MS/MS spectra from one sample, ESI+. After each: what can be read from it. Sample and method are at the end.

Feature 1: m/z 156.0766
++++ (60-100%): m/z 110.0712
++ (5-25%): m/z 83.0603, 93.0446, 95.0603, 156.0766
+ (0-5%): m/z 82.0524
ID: Level 2: histidine | C6H9N3O2 | [M+H]+ | NC(Cc1cnc[nH]1)C(=O)O. Class: Organic acids and derivatives / Carboxylic acids and derivatives. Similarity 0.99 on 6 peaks. It comes off at 12.0 min. Collision energy 50.
Fragment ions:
- 156.0766 C6H10N3O2+ (precursor)
- 110.0712 C5H8N3+ histidine immonium
- 95.0603 C5H7N2+ loss of CH3NO2
- 93.0446 C5H5N2+ loss of CH5NO2
- 83.0603 C4H7N2+ (*Cc1cnc[nH]1)

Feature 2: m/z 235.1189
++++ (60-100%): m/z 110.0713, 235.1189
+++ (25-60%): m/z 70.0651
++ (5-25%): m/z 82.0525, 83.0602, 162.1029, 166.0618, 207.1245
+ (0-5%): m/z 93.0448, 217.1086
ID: C11H14N4O2, seen as [M+H]+. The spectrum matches Cyclo(his-pro), O=C1NC(Cc2cnc[nH]2)C(=O)N2CCCC12 (MSI level 2). Class: Organic acids and derivatives > Carboxylic acids and derivatives. It comes off at 12.0 min. Collision energy 50.
Fragment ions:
- 235.1189 C11H15N4O2+ (precursor)
- 217.1086 C11H13N4O+ loss of H2O
- 207.1245 C10H15N4O+ loss of CO
- 166.0618 C7H8N3O2+ loss of C4H7N
- 162.1029 C9H12N3+ loss of C2H3NO2
- 110.0713 C5H8N3+
- 93.0448 C5H5N2+
- 83.0602 C4H7N2+
- 70.0651 C4H8N+

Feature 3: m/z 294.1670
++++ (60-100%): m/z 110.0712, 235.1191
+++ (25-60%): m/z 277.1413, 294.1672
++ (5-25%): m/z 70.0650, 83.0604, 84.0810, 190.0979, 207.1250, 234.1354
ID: Likely formula C12H19N7O2 ([M+H]+, ion C12H20N7O2+). Class: Carboxylic acids and derivatives. It comes off at 12.0 min. Collision energy 50.
Fragment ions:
- 294.1672 C12H20N7O2+ (precursor)
- 277.1413 C12H17N6O2+ loss of NH3
- 235.1191 C11H15N4O2+ loss of CH5N3
- 234.1354 C11H16N5O+ loss of CH4N2O
- 190.0979 C10H12N3O+
- 110.0712 C5H8N3+
- 84.0810 C5H10N+
- 83.0604 C4H7N2+
- 70.0650 C4H8N+

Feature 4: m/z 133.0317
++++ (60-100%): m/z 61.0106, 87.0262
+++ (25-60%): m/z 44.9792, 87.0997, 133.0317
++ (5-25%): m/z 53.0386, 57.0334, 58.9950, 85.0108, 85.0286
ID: The ion is C5H9O2S+. It comes off at 12.0 min. Collision energy 50.
Fragment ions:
- 133.0317 C5H9O2S+ (precursor)
- 87.0262 C4H7S+ loss of CH2O2
- 85.0286 C4H5O2+ loss of CH4S
- 85.0108 C4H5S+ loss of CH4O2
- 61.0106 C2H5S+ loss of C3H4O2
- 58.9950 C2H3S+ loss of C3H6O2
- 57.0334 C3H5O+ loss of C2H4OS
- 53.0386 C4H5+ loss of CH4O2S
- 44.9792 CHS+ loss of C4H8O2

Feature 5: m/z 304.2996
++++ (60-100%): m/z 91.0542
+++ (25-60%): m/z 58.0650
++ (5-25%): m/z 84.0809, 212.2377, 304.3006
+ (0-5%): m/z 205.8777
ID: The ion is C21H38N+. Class: Benzene and substituted derivatives. It comes off at 12.0 min. Collision energy 50.
Fragment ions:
- 304.3006 C21H38N+ (precursor)
- 212.2377 C14H30N+ loss of C7H8
- 91.0542 C7H7+
- 84.0809 C5H10N+
- 58.0650 C3H8N+

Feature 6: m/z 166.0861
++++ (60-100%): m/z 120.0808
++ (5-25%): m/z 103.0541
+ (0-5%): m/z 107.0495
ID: Phenylalanine, C9H11NO2, [M+H]+, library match (level 2). SMILES NC(Cc1ccccc1)C(=O)O. Class: Organic acids and derivatives > Carboxylic acids and derivatives. It comes off at 12.0 min. Collision energy 50.
Fragment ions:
- 120.0808 C8H10N+ loss of CH2O2
- 107.0495 C7H7O+ loss of C2H5NO
- 103.0541 C8H7+ loss of CH5NO2

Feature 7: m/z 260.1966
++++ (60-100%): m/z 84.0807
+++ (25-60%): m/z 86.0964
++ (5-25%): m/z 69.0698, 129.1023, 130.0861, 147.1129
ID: Putatively H-Lys-Leu-OH (C12H25N3O3, [M+H]+): CC(C)CC(NC(=O)C(N)CCCCN)C(=O)O The spectrum does not separate it from isoleucyl-lysine (CCC(C)C(N)C(=O)NC(CCCCN)C(=O)O). Compound class: Organic acids and derivatives > Carboxylic acids and derivatives. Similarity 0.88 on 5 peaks. It comes off at 12.0 min. Collision energy 50.
Fragment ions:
- 147.1129 C6H15N2O2+
- 130.0861 C6H12NO2+
- 129.1023 C6H13N2O+
- 86.0964 C5H12N+
- 84.0807 C5H10N+

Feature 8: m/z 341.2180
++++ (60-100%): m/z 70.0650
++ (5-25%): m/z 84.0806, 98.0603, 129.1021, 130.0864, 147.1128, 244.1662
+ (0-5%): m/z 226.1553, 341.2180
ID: Neutral formula C16H28N4O4 ([M+H]+); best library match prolylprolyllysine, SMILES NCCCCC(NC(=O)C1CCCN1C(=O)C1CCCN1)C(=O)O. Class: Organic Polymers / Polypeptides. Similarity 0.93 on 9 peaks. It comes off at 12.0 min. Collision energy 50.
Fragment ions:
- 341.2180 C16H29N4O4+ (precursor)
- 244.1662 C11H22N3O3+ (*N1CCCC1C(=O)NC(CCCCN)C(=O)O)
- 226.1553 C11H20N3O2+
- 147.1128 C6H15N2O2+ (*NC(CCCCN)C(=O)O)
- 130.0864 C6H12NO2+ (*C(CCCCN)C(=O)O)
- 129.1021 C6H13N2O+
- 98.0603 C5H8NO+ (*C(=O)C1CCCN1)
- 84.0806 C5H10N+
- 70.0650 C4H8N+ pyrrolinium (proline/pyrrolidine immonium)

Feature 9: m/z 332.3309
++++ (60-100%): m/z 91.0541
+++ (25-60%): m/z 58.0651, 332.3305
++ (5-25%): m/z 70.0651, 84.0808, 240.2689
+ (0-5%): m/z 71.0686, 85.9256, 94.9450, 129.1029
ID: The ion is C23H42N+. Class: Benzene and substituted derivatives. It comes off at 12.0 min. Collision energy 50.
Fragment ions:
- 332.3305 C23H42N+ (precursor)
- 240.2689 C16H34N+ loss of C7H8
- 91.0541 C7H7+
- 84.0808 C5H10N+
- 70.0651 C4H8N+
- 58.0651 C3H8N+

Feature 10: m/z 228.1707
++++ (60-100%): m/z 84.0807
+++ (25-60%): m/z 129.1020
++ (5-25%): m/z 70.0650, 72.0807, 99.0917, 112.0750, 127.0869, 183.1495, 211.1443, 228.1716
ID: The ion is C11H22N3O2+. Class: Carboxylic acids and derivatives. It comes off at 12.0 min. Collision energy 50.
Fragment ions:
- 228.1716 C11H22N3O2+ (precursor)
- 211.1443 C11H19N2O2+ loss of NH3
- 183.1495 C10H19N2O+ loss of CH3NO
- 129.1020 C6H13N2O+ loss of C5H9NO
- 127.0869 C6H11N2O+
- 112.0750 C6H10NO+
- 99.0917 C5H11N2+
- 84.0807 C5H10N+
- 72.0807 C4H10N+
- 70.0650 C4H8N+

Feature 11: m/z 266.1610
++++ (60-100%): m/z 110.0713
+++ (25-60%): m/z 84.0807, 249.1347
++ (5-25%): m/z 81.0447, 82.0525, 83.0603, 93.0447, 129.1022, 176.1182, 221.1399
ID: The ion is C12H20N5O2+. Class: Carboxylic acids and derivatives. It comes off at 12.0 min. Collision energy 50.
Fragment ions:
- 249.1347 C12H17N4O2+ loss of NH3
- 176.1182 C10H14N3+ loss of C2H6N2O2
- 129.1022 C6H13N2O+
- 110.0713 C5H8N3+
- 93.0447 C5H5N2+
- 84.0807 C5H10N+
- 83.0603 C4H7N2+
- 81.0447 C4H5N2+

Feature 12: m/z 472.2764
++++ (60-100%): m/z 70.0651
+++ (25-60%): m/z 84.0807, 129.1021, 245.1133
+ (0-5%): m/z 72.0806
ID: The ion is C21H38N5O7+. It comes off at 12.0 min. Collision energy 50.
Fragment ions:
- 245.1133 C10H17N2O5+
- 129.1021 C6H13N2O+
- 84.0807 C5H10N+
- 70.0651 C4H8N+

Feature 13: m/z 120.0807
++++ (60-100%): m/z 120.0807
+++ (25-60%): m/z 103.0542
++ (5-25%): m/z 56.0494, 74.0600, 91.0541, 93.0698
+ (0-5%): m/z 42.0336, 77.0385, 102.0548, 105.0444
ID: The ion is C8H10N+. Possibly formed in the source. It comes off at 12.0 min. Collision energy 50.
Fragment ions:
- 120.0807 C8H10N+ (precursor)
- 103.0542 C8H7+ loss of NH3
- 93.0698 C7H9+ loss of HCN
- 91.0541 C7H7+ loss of CH3N
- 77.0385 C6H5+ loss of C2H5N
- 56.0494 C3H6N+ loss of C5H4

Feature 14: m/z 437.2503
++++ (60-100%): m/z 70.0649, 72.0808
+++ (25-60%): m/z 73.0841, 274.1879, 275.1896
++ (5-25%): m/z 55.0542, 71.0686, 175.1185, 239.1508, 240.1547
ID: Likely formula C20H32N6O5 ([M+H]+, ion C20H33N6O5+). Class: Polypeptides. It comes off at 12.0 min. Collision energy 50.
Fragment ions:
- 274.1879 C11H24N5O3+
- 240.1547 C8H22N3O5+
- 239.1508 C11H19N4O2+
- 175.1185 C6H15N4O2+
- 72.0808 C4H10N+
- 70.0649 C4H8N+
- 55.0542 C4H7+
Ranked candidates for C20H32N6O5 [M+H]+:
- Val-Arg-Tyr, CC(C)C(N)C(=O)NC(CCCN=C(N)N)C(=O)NC(Cc1ccc(O)cc1)C(=O)O: 0.45
- something else: 0.55

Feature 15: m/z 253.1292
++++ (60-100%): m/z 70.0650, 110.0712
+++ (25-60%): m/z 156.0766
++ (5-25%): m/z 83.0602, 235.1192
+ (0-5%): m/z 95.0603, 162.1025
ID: The ion is C11H17N4O3+. Class: Carboxylic acids and derivatives. It comes off at 12.0 min. Collision energy 50.
Fragment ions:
- 235.1192 C11H15N4O2+ loss of H2O
- 156.0766 C6H10N3O2+ loss of C5H7NO
- 110.0712 C5H8N3+
- 83.0602 C4H7N2+
- 70.0650 C4H8N+

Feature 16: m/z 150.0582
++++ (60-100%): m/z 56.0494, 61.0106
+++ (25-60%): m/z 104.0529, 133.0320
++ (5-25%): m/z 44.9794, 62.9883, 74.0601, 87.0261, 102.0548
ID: [M+H]+, C5H11NO2S, CSCCC(N)C(=O)O, Methionine [level 2]. Belongs to Carboxylic acids and derivatives. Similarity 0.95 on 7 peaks. It comes off at 12.0 min. Collision energy 50.
Fragment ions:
- 133.0320 C5H9O2S+ loss of NH3
- 104.0529 C4H10NS+ loss of CH2O2
- 102.0548 C4H8NO2+ loss of CH4S
- 87.0261 C4H7S+ loss of CH5NO2
- 61.0106 C2H5S+ loss of C3H7NO2
- 56.0494 C3H6N+ loss of C2H6O2S
- 44.9794 CHS+

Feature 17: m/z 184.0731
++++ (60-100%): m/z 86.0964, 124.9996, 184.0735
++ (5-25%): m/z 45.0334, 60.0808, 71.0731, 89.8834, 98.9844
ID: The ion is C5H15NO4P+. It comes off at 12.0 min. Collision energy 50.
Fragment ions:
- 184.0735 C5H15NO4P+ (precursor)
- 124.9996 C2H6O4P+ loss of C3H9N
- 98.9844 H4O4P+ loss of C5H11N
- 86.0964 C5H12N+ loss of H3PO4
- 60.0808 C3H10N+
- 45.0334 C2H5O+

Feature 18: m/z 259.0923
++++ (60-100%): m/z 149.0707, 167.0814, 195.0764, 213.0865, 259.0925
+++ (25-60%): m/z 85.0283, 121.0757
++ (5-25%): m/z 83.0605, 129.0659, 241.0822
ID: Likely formula C10H14N2O6 ([M+H]+, ion C10H15N2O6+). Class: Carboxylic acids and derivatives. It comes off at 12.0 min. Collision energy 50.
Fragment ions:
- 259.0925 C10H15N2O6+ (precursor)
- 241.0822 C10H13N2O5+ loss of H2O
- 213.0865 C9H13N2O4+ loss of CH2O2
- 195.0764 C9H11N2O3+ loss of CH2O2 + H2O
- 167.0814 C8H11N2O2+ loss of C2H4O4
- 149.0707 C8H9N2O+
- 129.0659 C5H9N2O2+
- 121.0757 C7H9N2+
- 85.0283 C4H5O2+
- 83.0605 C4H7N2+
Ranked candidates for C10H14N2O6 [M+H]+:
- O=C(O)CCC1N=C(O)C(CCC(=O)O)N=C1O: 0.23
- N#CCCC(NC(CCC(=O)O)C(=O)O)C(=O)O (in silico): 0.03
- something else: 0.74

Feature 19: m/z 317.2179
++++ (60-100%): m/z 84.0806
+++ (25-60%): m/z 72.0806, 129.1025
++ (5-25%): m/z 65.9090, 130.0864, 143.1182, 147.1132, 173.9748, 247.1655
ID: Likely formula C14H28N4O4 ([M+H]+, ion C14H29N4O4+). Class: Polypeptides. It comes off at 12.0 min. Collision energy 50.
Fragment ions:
- 247.1655 C11H23N2O4+ loss of C3H6N2
- 147.1132 C6H15N2O2+
- 143.1182 C7H15N2O+
- 130.0864 C6H12NO2+
- 129.1025 C6H13N2O+
- 84.0806 C5H10N+
- 72.0806 C4H10N+
Ranked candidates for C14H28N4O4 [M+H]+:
- alanylvalyllysine, CC(N)C(=O)NC(C(=O)NC(CCCCN)C(=O)O)C(C)C: 0.15
- something else: 0.85

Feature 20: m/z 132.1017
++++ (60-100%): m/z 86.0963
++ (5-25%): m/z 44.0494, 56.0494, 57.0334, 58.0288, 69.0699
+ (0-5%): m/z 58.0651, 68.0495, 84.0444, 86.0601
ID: [M+H]+ of C6H13NO2. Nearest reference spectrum Leucine, CC(C)CC(N)C(=O)O; the fit is partial, so an isomer is as likely. Alternative with the same formula: Norleucine (CCCCC(N)C(=O)O). Class: Carboxylic acids and derivatives. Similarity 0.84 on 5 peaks. It comes off at 12.1 min. Collision energy 50.
Fragment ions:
- 86.0963 C5H12N+ loss of CH2O2
- 69.0699 C5H9+ loss of CH5NO2
- 44.0494 C2H6N+ loss of C4H8O2

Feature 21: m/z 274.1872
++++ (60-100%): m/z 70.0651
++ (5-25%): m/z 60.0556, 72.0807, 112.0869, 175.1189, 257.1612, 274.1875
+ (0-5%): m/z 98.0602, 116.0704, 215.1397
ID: The ion is C11H24N5O3+. Class: Carboxylic acids and derivatives. It comes off at 12.1 min. Collision energy 50.
Fragment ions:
- 274.1875 C11H24N5O3+ (precursor)
- 257.1612 C11H21N4O3+ loss of NH3
- 215.1397 C10H19N2O3+ loss of CH5N3
- 175.1189 C6H15N4O2+ loss of C5H9NO
- 112.0869 C5H10N3+
- 72.0807 C4H10N+
- 70.0651 C4H8N+

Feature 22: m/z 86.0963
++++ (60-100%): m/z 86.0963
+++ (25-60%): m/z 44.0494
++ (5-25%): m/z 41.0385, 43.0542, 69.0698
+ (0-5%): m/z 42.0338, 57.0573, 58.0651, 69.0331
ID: The ion is C5H12N+. Possibly formed in the source. It comes off at 12.1 min. Collision energy 50.
Fragment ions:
- 86.0963 C5H12N+ (precursor)
- 69.0698 C5H9+ loss of NH3
- 58.0651 C3H8N+ loss of C2H4
- 44.0494 C2H6N+ loss of C3H6
- 43.0542 C3H7+ loss of C2H5N
- 41.0385 C3H5+ loss of C2H7N

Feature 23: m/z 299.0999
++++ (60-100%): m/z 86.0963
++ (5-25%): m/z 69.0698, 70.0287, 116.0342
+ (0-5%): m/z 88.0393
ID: Likely formula C9H19N2O7P ([M+H]+, ion C9H20N2O7P+). Class: Carboxylic acids and derivatives. It comes off at 12.1 min. Collision energy 50.
Fragment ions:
- 116.0342 C4H6NO3+
- 86.0963 C5H12N+
- 70.0287 C3H4NO+
- 69.0698 C5H9+
Ranked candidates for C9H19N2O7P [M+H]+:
- CCC(C)C(N)C(=O)NC(COP(=O)(O)O)C(=O)O (in silico): 0.19
- CC(C)CC(N)C(=O)NC(COP(=O)(O)O)C(=O)O (in silico): 0.04
- something else: 0.77

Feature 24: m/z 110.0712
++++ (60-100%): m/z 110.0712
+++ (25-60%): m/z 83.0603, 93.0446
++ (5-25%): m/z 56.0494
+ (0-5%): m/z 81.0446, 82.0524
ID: The ion is C5H8N3+. Possibly formed in the source. It comes off at 12.1 min. Collision energy 50.
Fragment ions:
- 110.0712 C5H8N3+ (precursor)
- 93.0446 C5H5N2+ loss of NH3
- 83.0603 C4H7N2+ loss of HCN
- 81.0446 C4H5N2+ loss of CH3N
- 56.0494 C3H6N+ loss of C2H2N2

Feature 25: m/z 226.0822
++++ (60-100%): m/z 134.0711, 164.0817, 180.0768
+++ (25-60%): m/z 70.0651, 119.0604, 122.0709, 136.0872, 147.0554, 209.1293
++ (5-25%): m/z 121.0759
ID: Likely formula C9H11N3O4 ([M+H]+, ion C9H12N3O4+). Class: Carboxylic acids and derivatives. It comes off at 12.1 min. Collision energy 50.
Fragment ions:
- 180.0768 C8H10N3O2+ loss of CH2O2
- 164.0817 C8H10N3O+ loss of CH2O3
- 147.0554 C8H7N2O+ loss of CH5NO3
- 136.0872 C7H10N3+ loss of C2H2O4
- 134.0711 C7H8N3+ loss of C2H4O4
- 122.0709 C6H8N3+
- 121.0759 C7H9N2+
- 119.0604 C7H7N2+
- 70.0651 C4H8N+
Ranked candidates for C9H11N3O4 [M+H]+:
- 3-[(3S)-3-amino-3-carboxypropyl]pyrazine-2-carboxylic acid, NC(CCc1nccnc1C(=O)O)C(=O)O: 0.09
- 2-[5-(2-aminoethyl)-1H-imidazol-2-yl]but-2-enedioic acid, NCCc1cnc(C(=CC(=O)O)C(=O)O)[nH]1: 0.03
- something else: 0.88

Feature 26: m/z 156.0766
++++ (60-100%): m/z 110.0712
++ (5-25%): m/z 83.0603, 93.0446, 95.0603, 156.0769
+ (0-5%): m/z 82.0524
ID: C6H9N3O2, seen as [M+H]+. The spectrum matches histidine, NC(Cc1cnc[nH]1)C(=O)O (MSI level 2). (Organic acids and derivatives > Carboxylic acids and derivatives). It comes off at 12.1 min. Collision energy 50.
Fragment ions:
- 156.0769 C6H10N3O2+ (precursor)
- 110.0712 C5H8N3+ histidine immonium
- 95.0603 C5H7N2+ loss of CH3NO2
- 93.0446 C5H5N2+ loss of CH5NO2
- 83.0603 C4H7N2+ (*Cc1cnc[nH]1)

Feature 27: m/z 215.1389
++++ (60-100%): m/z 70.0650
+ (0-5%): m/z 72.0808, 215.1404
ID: The ion is C10H19N2O3+. Class: Carboxylic acids and derivatives. Possibly formed in the source. It comes off at 12.1 min. Collision energy 50.
Fragment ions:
- 215.1404 C10H19N2O3+ (precursor)
- 70.0650 C4H8N+

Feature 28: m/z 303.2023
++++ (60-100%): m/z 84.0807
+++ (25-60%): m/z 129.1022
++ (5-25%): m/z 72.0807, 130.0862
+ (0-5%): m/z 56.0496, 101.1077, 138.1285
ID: Likely formula C13H26N4O4 ([M+H]+, ion C13H27N4O4+). It comes off at 12.1 min. Collision energy 50.
Fragment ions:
- 130.0862 C6H12NO2+
- 129.1022 C6H13N2O+
- 84.0807 C5H10N+
- 72.0807 C4H10N+
Ranked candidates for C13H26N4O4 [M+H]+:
- Lys-Val-Gly, CC(C)C(NC(=O)C(N)CCCCN)C(=O)NCC(=O)O: 0.10
- glycylvalyllysine, CC(C)C(NC(=O)CN)C(=O)NC(CCCCN)C(=O)O: 0.09
- something else: 0.81

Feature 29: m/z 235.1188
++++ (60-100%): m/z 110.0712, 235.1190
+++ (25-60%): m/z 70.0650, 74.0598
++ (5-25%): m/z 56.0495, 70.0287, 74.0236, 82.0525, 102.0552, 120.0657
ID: Formula C11H14N4O2, ion [M+H]+. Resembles Cyclo(his-pro) (O=C1NC(Cc2cnc[nH]2)C(=O)N2CCCC12) but not peak for peak; possibly an isomer. (Organic acids and derivatives > Carboxylic acids and derivatives). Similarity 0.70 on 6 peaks. It comes off at 12.1 min. Collision energy 50.
Fragment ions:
- 235.1190 C11H15N4O2+ (precursor)
- 110.0712 C5H8N3+
- 70.0650 C4H8N+

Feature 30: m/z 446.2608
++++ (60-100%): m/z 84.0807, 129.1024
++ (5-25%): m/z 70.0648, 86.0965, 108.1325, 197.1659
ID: Likely formula C19H35N5O7 ([M+H]+, ion C19H36N5O7+). It comes off at 12.1 min. Collision energy 50.
Fragment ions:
- 129.1024 C6H13N2O+
- 86.0965 C5H12N+
- 84.0807 C5H10N+
- 70.0648 C4H8N+

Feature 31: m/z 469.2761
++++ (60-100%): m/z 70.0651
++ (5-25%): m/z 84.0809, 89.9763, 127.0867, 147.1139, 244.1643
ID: The ion is C21H37N6O6+. Class: Polypeptides. It comes off at 12.1 min. Collision energy 50.
Fragment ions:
- 127.0867 C6H11N2O+
- 84.0809 C5H10N+
- 70.0651 C4H8N+

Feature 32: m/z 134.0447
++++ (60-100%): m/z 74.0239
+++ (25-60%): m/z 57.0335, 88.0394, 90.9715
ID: The ion is C4H8NO4+. Class: Carboxylic acids and derivatives. Possibly formed in the source. It comes off at 12.1 min. Collision energy 50.
Fragment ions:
- 88.0394 C3H6NO2+ loss of CH2O2
- 74.0239 C2H4NO2+ loss of C2H4O2
- 57.0335 C3H5O+ loss of CH3NO3

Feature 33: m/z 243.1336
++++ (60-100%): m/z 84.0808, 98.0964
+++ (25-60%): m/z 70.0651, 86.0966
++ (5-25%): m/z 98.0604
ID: The ion is C11H19N2O4+. It comes off at 12.1 min. Collision energy 50.
Fragment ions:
- 98.0964 C6H12N+
- 98.0604 C5H8NO+
- 86.0966 C5H12N+
- 84.0808 C5H10N+
- 70.0651 C4H8N+

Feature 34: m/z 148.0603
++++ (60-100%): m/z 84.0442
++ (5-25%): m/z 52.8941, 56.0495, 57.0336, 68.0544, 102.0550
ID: The ion is C5H10NO4+. Class: Carboxylic acids and derivatives. Possibly formed in the source. It comes off at 12.1 min. Collision energy 50.
Fragment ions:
- 102.0550 C4H8NO2+ loss of CH2O2
- 84.0442 C4H6NO+ loss of CH2O2 + H2O
- 57.0336 C3H5O+ loss of C2H5NO3
- 56.0495 C3H6N+ loss of C2H4O4

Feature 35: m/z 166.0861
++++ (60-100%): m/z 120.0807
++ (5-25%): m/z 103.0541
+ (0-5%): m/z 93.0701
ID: [M+H]+ of Phenylalanine (C9H11NO2); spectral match. NC(Cc1ccccc1)C(=O)O. Belongs to Organic acids and derivatives / Carboxylic acids and derivatives. It comes off at 12.1 min. Collision energy 50.
Fragment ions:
- 120.0807 C8H10N+ loss of CH2O2
- 103.0541 C8H7+ loss of CH5NO2
- 93.0701 C7H9+ loss of C2H3NO2

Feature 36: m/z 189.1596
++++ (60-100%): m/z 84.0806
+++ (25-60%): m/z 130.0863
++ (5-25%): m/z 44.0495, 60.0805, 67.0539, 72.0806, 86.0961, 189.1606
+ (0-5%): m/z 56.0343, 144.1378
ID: Putatively Nepsilon,nepsilon,nepsilon-trimethyllysine (C9H20N2O2, [M+H]+): C(CC[N+](C)(C)C)CC(N)C(=O)[O-]. (Carboxylic acids and derivatives). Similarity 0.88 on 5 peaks. It comes off at 12.1 min. Collision energy 50.
Fragment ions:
- 189.1606 C9H21N2O2+ (precursor)
- 144.1378 C8H18NO+ loss of CH3NO
- 130.0863 C6H12NO2+ loss of C3H9N
- 86.0961 C5H12N+
- 84.0806 C5H10N+
- 67.0539 C5H7+
- 60.0805 C3H10N+ protonated trimethylamine

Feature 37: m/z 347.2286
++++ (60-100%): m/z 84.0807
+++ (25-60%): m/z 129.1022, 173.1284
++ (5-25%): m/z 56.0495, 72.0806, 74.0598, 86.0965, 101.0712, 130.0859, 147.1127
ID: Likely formula C15H30N4O5 ([M+H]+, ion C15H31N4O5+). Class: Polypeptides. It comes off at 12.1 min. Collision energy 50.
Fragment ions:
- 173.1284 C8H17N2O2+
- 147.1127 C6H15N2O2+
- 130.0859 C6H12NO2+
- 129.1022 C6H13N2O+
- 101.0712 C4H9N2O+
- 86.0965 C5H12N+
- 84.0807 C5H10N+
- 74.0598 C3H8NO+
- 72.0806 C4H10N+
- 56.0495 C3H6N+
Ranked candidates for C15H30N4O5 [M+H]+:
- threonylvalyllysine, CC(C)C(NC(=O)C(N)C(C)O)C(=O)NC(CCCCN)C(=O)O: 0.49
- something else: 0.51

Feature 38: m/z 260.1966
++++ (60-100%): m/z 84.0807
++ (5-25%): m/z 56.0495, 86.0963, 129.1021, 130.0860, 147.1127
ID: Neutral formula C12H25N3O3 ([M+H]+); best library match H-Lys-Leu-OH, SMILES C(C)(C)CC(NC(=O)C(N)CCCCN)C(=O)O. Alternative with the same formula: Lysyl-Isoleucine (CCC(C)C(NC(=O)C(N)CCCCN)C(=O)O). Compound class: Carboxylic acids and derivatives. It comes off at 12.1 min. Collision energy 50.
Fragment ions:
- 147.1127 C6H15N2O2+
- 130.0860 C6H12NO2+
- 129.1021 C6H13N2O+
- 86.0963 C5H12N+
- 84.0807 C5H10N+
- 56.0495 C3H6N+

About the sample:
Acquired on: Thermo Orbitrap Exploris 240
Sample: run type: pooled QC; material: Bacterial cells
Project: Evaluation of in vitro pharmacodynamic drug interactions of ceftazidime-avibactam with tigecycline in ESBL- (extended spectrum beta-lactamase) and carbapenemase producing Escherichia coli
